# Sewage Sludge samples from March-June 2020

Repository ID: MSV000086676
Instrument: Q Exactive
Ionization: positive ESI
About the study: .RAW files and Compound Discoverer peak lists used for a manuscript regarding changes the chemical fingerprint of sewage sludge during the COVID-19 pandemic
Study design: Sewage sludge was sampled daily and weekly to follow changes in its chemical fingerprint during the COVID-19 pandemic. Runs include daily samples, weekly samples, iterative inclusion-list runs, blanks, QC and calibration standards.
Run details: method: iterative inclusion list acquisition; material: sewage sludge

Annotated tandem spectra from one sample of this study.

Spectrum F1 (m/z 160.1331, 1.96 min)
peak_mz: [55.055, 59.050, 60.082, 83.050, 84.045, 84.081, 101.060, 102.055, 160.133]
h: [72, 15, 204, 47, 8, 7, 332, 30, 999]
label: ["C4H7+", "C3H7O+", "C3H10N+", "C5H7O+ (loss of C3H11NO)", null, null, "C5H9O2+ (loss of C3H9N)", "C4H8NO2+ (loss of C4H10)", "C8H18NO2+ (precursor)"]
What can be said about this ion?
The ion is C8H18NO2+.

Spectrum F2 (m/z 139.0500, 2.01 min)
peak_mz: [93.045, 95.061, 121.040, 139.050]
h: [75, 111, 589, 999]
label: ["C5H5N2+ (loss of CH2O2)", "C5H7N2+ (loss of CO2)", "C6H5N2O+ (loss of H2O)", "C6H7N2O2+ (precursor)"]
Identity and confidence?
[M+H]+ of Urocanic acid (C6H6N2O2); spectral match. O=C(O)C=Cc1c[nH]cn1. Class: Azoles.

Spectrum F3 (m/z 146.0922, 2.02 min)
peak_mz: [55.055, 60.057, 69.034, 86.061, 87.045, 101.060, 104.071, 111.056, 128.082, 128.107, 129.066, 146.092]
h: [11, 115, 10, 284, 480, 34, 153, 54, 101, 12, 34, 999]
label: [null, null, "C4H5O+ (loss of CH7N3O)", "C4H8NO+ (loss of CH4N2O)", "C4H7O2+ (loss of CH5N3)", null, "C4H10NO2+ (loss of CH2N2)", "C5H7N2O+ (loss of H2O + NH3)", "C5H10N3O+ (loss of H2O)", null, "C5H9N2O2+ (loss of NH3)", "C5H12N3O2+ (precursor)"]
What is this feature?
4-guanidinobutanoic acid, C5H11N3O2, [M+H]+, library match (level 2). SMILES N=C(N)NCCCC(=O)O. Class: Organic acids and derivatives / Carboxylic acids and derivatives.

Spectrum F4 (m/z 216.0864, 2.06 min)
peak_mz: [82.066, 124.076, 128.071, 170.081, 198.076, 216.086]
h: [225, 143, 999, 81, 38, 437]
label: ["C5H8N+", "C7H10NO+ (loss of C2H4O4)", "C6H10NO2+ (loss of C3H4O3)", "C8H12NO3+ (loss of CH2O2)", null, "C9H14NO5+ (precursor)"]
Which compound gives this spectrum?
The ion is C9H14NO5+. Likely class: Carboxylic acids and derivatives.

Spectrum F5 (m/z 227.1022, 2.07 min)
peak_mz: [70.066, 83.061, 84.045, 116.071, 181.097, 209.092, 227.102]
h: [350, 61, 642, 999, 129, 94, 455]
label: ["C4H8N+ pyrrolinium (proline/pyrrolidine immonium)", null, "C4H6NO+", "C5H10NO2+", "C9H13N2O2+ (loss of CH2O2)", null, "C10H15N2O4+ (precursor)"]
Which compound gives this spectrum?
C10H14N2O4, seen as [M+H]+. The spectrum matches PyroGlu-Pro, O=C1CCC(C(=O)N2CCCC2C(=O)O)N1 (MSI level 2). Belongs to Carboxylic acids and derivatives.

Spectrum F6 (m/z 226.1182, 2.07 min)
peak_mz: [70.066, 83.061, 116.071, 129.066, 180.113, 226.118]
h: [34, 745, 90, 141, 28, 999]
label: ["C4H8N+", "C4H7N2+", "C5H10NO2+", "C5H9N2O2+ (loss of C5H7NO)", null, "C10H16N3O3+ (precursor)"]
Which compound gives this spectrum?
The ion is C10H16N3O3+. Likely class: Carboxylic acids and derivatives.

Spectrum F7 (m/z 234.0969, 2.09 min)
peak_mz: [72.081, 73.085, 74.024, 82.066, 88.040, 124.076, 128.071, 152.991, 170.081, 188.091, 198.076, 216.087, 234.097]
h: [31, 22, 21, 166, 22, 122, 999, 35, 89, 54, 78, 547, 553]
label: [null, null, null, "C5H8N+", null, "C7H10NO+", "C6H10NO2+", null, "C8H12NO3+ (loss of CH2O2 + H2O)", "C8H14NO4+ (loss of CH2O2)", "C9H12NO4+ (loss of 2 H2O)", "C9H14NO5+ (loss of H2O)", "C9H16NO6+ (precursor)"]
What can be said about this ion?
C9H16NO6+; most likely C9H15NO6 as [M+H]+. No structure assigned. Likely class: Carboxylic acids and derivatives.
Chance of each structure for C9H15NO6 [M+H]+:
  2-[(1-carboxy-2-methylpropyl)amino]butanedioic acid, CC(C)C(NC(CC(=O)O)C(=O)O)C(=O)O 0.35
  2-[[(1S)-1-carboxyethyl]amino]hexanedioic acid, CC(NC(CCCC(=O)O)C(=O)O)C(=O)O 0.08
  something else 0.57

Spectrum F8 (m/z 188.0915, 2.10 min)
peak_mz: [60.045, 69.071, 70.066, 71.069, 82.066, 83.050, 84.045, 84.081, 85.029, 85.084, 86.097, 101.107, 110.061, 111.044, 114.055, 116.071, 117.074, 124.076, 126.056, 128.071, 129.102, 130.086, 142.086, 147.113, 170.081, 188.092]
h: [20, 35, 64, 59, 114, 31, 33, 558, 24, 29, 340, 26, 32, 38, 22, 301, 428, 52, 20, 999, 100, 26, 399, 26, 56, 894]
label: [null, null, "C4H8N+", null, "C5H8N+", null, null, "C5H10N+", null, null, "C5H12N+", null, null, null, null, "C5H10NO2+ (loss of C3H4O2)", null, "C7H10NO+ (loss of CH2O2 + H2O)", null, "C6H10NO2+ (loss of C2H4O2)", null, null, "C7H12NO2+ (loss of CH2O2)", null, null, "C8H14NO4+ (precursor)"]
What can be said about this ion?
The ion is C8H14NO4+.

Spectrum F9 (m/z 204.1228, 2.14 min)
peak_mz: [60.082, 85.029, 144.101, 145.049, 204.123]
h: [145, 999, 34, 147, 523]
label: ["C3H10N+", "C4H5O2+", null, "C6H9O4+ (loss of C3H9N)", "C9H18NO4+ (precursor)"]
What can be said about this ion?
The ion is C9H18NO4+.

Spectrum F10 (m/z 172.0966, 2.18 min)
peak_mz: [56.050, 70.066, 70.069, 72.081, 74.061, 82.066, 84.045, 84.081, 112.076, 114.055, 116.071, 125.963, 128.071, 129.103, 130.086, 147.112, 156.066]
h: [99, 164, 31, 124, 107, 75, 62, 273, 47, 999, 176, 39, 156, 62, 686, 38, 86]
label: ["C3H6N+", "C4H8N+", null, "C4H10N+", "C3H8NO+ (loss of C5H6O2)", "C5H8N+ (loss of C3H6O3)", "C4H6NO+ (loss of C4H8O2)", "C5H10N+ (loss of C3H4O3)", "C6H10NO+ (loss of C2H4O2)", "C5H8NO2+ (loss of C3H6O)", "C5H10NO2+ (loss of C3H4O)", null, "C6H10NO2+ (loss of C2H4O)", null, "C6H12NO2+ (loss of C2H2O)", null, "C7H10NO3+ (loss of CH4)"]
Annotation?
The ion is C8H14NO3+.

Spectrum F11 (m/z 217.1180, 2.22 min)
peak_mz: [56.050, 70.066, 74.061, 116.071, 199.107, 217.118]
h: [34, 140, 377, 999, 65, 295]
label: ["C3H6N+", "C4H8N+ pyrrolinium (proline/pyrrolidine immonium)", "C3H8NO+", "C5H10NO2+", "C9H15N2O3+ (loss of H2O)", "C9H17N2O4+ (precursor)"]
What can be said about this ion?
H-thr-pro-oh, C9H16N2O4, [M+H]+, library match (level 2). SMILES CC(O)C(N)C(=O)N1CCCC1C(=O)O

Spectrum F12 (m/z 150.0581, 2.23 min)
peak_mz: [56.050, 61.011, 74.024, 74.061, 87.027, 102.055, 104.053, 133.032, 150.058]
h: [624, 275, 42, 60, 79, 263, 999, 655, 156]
label: ["C3H6N+ (loss of C2H6O2S)", "C2H5S+ (loss of C3H7NO2)", "C2H4NO2+ (loss of C3H8S)", "C3H8NO+ (loss of C2H4OS)", "C4H7S+ (loss of CH5NO2)", "C4H8NO2+ (loss of CH4S)", "C4H10NS+ (loss of CH2O2)", "C5H9O2S+ (loss of NH3)", "C5H12NO2S+ (precursor)"]
What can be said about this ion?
C5H11NO2S, seen as [M+H]+. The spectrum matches Methionine, C(CC(N)C(=O)O)SC (MSI level 2). A positional isomer or stereoisomer could give the same spectrum. (Organic acids and derivatives / Carboxylic acids and derivatives)
